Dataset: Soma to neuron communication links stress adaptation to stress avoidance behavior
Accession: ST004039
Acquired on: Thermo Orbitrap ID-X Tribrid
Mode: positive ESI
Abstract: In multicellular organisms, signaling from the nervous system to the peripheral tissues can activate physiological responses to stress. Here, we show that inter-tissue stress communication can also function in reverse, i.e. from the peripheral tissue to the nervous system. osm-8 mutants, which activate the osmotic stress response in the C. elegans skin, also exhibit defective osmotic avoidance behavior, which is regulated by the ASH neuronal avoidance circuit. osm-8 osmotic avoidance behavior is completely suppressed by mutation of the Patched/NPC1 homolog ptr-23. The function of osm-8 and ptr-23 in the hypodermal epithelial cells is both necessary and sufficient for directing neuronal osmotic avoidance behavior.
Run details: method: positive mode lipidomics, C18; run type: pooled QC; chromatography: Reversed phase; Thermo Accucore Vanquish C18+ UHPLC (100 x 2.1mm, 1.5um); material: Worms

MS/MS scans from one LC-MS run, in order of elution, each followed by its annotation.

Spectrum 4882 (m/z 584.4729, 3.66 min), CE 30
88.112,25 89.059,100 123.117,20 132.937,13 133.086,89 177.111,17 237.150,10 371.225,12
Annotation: The ion is C30H66NO9+. Likely class: Organooxygen compounds. (p = 0.97).
Peak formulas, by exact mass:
177.111 C8H17O4+
133.086 C6H13O3+
123.117 C9H15+
89.059 C4H9O2+

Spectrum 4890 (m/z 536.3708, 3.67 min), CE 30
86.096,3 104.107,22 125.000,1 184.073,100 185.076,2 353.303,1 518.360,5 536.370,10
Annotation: Lipid: LPC 19:1 (C27H54NO7P, [M+H]+).
Peak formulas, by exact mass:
536.370 precursor
518.360 C27H53NO6P+ (loss of H2O)
184.073 C5H15NO4P+
104.107 C5H14NO+

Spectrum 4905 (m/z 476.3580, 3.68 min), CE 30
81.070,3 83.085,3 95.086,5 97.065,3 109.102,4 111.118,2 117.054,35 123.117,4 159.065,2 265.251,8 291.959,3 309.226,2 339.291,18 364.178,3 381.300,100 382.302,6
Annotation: Likely formula C25H46O7 ([M+NH4]+, ion C25H50NO7+). (p = 0.98).
Ranked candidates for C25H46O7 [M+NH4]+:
CCCCCCCCCCCCCCCC(CC(=O)OC(CO)COC(C)=O)OC(C)=O 0.09
something else 0.91
Peak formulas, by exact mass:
381.300 C23H41O4+ (loss of C2H9NO3)
339.291 C24H37N+•
265.251 C18H33O+
117.054 C5H9O3+
95.086 C7H11+

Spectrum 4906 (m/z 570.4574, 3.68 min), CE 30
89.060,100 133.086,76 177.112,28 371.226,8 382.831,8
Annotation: Likely formula C29H60O9 ([M+NH4]+, ion C29H64NO9+). (p = 0.95).
Ranked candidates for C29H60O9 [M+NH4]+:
CCCCCCCCCCCC(C)OCCOCCOCCOCCOCCOCCOCCOCCO 0.26
CCCCCCCCCCCCCOCCOCCOCCOCCOCCOCCOCCOCCO 0.14
CCCCCCCCCCC(CC)OCCOCCOCCOCCOCCOCCOCCOCCO (in silico) 0.04
CCCCCCC(CCCCCC)OCCOCCOCCOCCOCCOCCOCCOCCO (in silico) 0.03
something else 0.53
Peak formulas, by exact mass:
177.112 C8H17O4+
133.086 C6H13O3+
89.060 C4H9O2+

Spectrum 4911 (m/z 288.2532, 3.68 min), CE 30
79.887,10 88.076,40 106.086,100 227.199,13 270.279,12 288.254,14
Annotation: [M+H]+ of C16H33NO3: Lauryl diethanolamide, CCCCCCCCCCCC(=O)N(CCO)CCO, or an isomer much like it. Likely class: Fatty Acyls. (p = 0.98).
Ranked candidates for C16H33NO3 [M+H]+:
Lauryl diethanolamide, CCCCCCCCCCCC(=O)N(CCO)CCO 0.16
something else 0.84
Peak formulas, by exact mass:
288.254 precursor
106.086 C4H12NO2+ (loss of C12H22O)
88.076 C4H10NO+

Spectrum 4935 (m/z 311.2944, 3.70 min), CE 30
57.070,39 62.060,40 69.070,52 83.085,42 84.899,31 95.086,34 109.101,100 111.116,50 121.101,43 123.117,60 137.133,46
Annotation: The ion is C20H39O2+. (p = 0.98).
Peak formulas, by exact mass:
137.133 C10H17+ (loss of C10H22O2)
123.117 C9H15+ (loss of C11H24O2)
121.101 C9H13+ (loss of C11H26O2)
111.116 C8H15+
109.101 C8H13+
95.086 C7H11+
83.085 C6H11+
69.070 C5H9+
57.070 C4H9+

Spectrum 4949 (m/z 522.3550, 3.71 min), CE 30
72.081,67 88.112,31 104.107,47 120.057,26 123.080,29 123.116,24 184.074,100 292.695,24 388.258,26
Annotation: lysophosphatidylcholine; LPC 18:1; C26H52NO7P; [M+H]+. Double-bond position and branching are not determined.
Peak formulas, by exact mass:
184.074 C5H15NO4P+
123.116 C9H15+
123.080 C8H11O+
104.107 C5H14NO+
88.112 C5H14N+
72.081 C4H10N+

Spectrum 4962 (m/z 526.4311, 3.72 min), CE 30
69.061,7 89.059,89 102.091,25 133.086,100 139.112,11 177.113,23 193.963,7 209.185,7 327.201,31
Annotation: The ion is C27H60NO8+. Likely class: Organooxygen compounds. (p = 0.99).
Peak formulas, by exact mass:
327.201 C14H31O8+ (loss of C13H29N)
139.112 C9H15O+

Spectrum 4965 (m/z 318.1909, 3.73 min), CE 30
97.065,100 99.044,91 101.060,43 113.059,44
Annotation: The ion is C15H28NO6+. (p = 0.94).
Peak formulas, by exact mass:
113.059 C6H9O2+
101.060 C5H9O2+
99.044 C5H7O2+
97.065 C6H9O+

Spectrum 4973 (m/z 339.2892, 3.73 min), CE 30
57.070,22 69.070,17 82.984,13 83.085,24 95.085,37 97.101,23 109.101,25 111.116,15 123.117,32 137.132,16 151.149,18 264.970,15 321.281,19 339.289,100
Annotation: The ion is C21H39O3+. Possibly formed in the source. (p = 0.97).
Peak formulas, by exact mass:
339.289 precursor
151.149 C11H19+ (loss of C10H20O3)
137.132 C10H17+
123.117 C9H15+
111.116 C8H15+
109.101 C8H13+
97.101 C7H13+
95.085 C7H11+
83.085 C6H11+
69.070 C5H9+
57.070 C4H9+

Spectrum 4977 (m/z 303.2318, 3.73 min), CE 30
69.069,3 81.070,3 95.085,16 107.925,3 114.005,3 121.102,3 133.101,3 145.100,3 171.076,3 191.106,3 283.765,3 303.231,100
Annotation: The ion is C20H31O2+. (p = 0.99).
Peak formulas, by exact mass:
303.231 precursor
191.106 C12H15O2+ (loss of C8H16)
145.100 C11H13+ (loss of C9H18O2)
133.101 C10H13+ (loss of C10H18O2)
121.102 C9H13+ (loss of C11H18O2)
95.085 C7H11+
81.070 C6H9+
69.069 C5H9+

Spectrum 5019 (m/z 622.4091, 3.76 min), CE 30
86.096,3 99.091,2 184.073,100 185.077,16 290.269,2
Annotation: Likely formula C31H61NO9P ([M]+, ion C31H61NO9P+). Likely class: Glycerophospholipids. (p = 0.91).
Peak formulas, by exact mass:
184.073 C5H15NO4P+

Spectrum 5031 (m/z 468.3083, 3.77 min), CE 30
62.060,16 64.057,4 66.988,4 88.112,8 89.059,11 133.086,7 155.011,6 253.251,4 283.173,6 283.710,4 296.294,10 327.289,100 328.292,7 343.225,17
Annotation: Lipid: LPE 17:0 (C22H46NO7P, [M+H]+).
Peak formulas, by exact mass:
327.289 C20H39O3+ (loss of C2H8NO4P)
296.294 C19H38NO+ (loss of C3H9O6P)
253.251 C17H33O+
155.011 C3H8O5P+
133.086 C6H13O3+
89.059 C4H9O2+
88.112 C5H14N+
62.060 C2H8NO+

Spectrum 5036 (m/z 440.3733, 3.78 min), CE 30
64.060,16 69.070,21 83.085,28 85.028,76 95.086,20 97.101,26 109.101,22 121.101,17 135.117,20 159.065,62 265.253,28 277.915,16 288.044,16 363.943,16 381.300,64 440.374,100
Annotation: The ion is C26H50NO4+. Likely class: Fatty Acyls. (p = 0.99).
Peak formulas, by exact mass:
440.374 precursor
381.300 C23H41O4+ (loss of C3H9N)
265.253 C18H33O+ (loss of C8H17NO3)
159.065 C7H11O4+
135.117 C10H15+
121.101 C9H13+
109.101 C8H13+
97.101 C7H13+
95.086 C7H11+
85.028 C4H5O2+
83.085 C6H11+
69.070 C5H9+

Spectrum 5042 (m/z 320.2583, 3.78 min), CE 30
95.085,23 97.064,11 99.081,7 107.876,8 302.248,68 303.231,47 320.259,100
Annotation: The ion is C20H34NO2+. (p = 1.00).
Peak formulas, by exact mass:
320.259 precursor
303.231 C20H31O2+ (loss of NH3)
302.248 C20H32NO+ (loss of H2O)
99.081 C6H11O+
97.064 C6H9O+
95.085 C7H11+

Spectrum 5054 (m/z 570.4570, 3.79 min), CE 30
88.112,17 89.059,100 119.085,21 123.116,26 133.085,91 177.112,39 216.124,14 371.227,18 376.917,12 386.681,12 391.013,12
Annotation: Likely formula C29H60O9 ([M+NH4]+, ion C29H64NO9+). Likely class: Organooxygen compounds. (p = 0.91).
Ranked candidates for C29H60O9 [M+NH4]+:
CCCCCCCCCCCC(C)OCCOCCOCCOCCOCCOCCOCCOCCO 0.26
CCCCCCCCCCCCCOCCOCCOCCOCCOCCOCCOCCOCCO 0.14
CCCCCCCCCCC(CC)OCCOCCOCCOCCOCCOCCOCCOCCO (in silico) 0.04
CCCCCCC(CCCCCC)OCCOCCOCCOCCOCCOCCOCCOCCO (in silico) 0.03
something else 0.53
Peak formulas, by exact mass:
371.227 C16H35O9+ (loss of C13H29N)
177.112 C8H17O4+
133.085 C6H13O3+
123.116 C9H15+
119.085 C9H11+
89.059 C4H9O2+

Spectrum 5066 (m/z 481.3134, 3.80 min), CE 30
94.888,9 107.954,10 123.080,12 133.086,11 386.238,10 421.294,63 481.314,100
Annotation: Likely formula C25H46O7 ([M+Na]+, ion C25H46NaO7+). Another ion of the same compound would help confirm this. (p = 0.93).
Peak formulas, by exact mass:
481.314 precursor
421.294 C25H41O5+ (loss of H5NaO2)
123.080 C8H11O+

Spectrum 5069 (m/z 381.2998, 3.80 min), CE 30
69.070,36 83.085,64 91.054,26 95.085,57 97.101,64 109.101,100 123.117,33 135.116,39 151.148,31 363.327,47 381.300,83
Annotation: The ion is C23H41O4+. (p = 0.97).
Peak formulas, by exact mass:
381.300 precursor
151.148 C11H19+
135.116 C10H15+
123.117 C9H15+
109.101 C8H13+
97.101 C7H13+
95.085 C7H11+
91.054 C7H7+
83.085 C6H11+
69.070 C5H9+
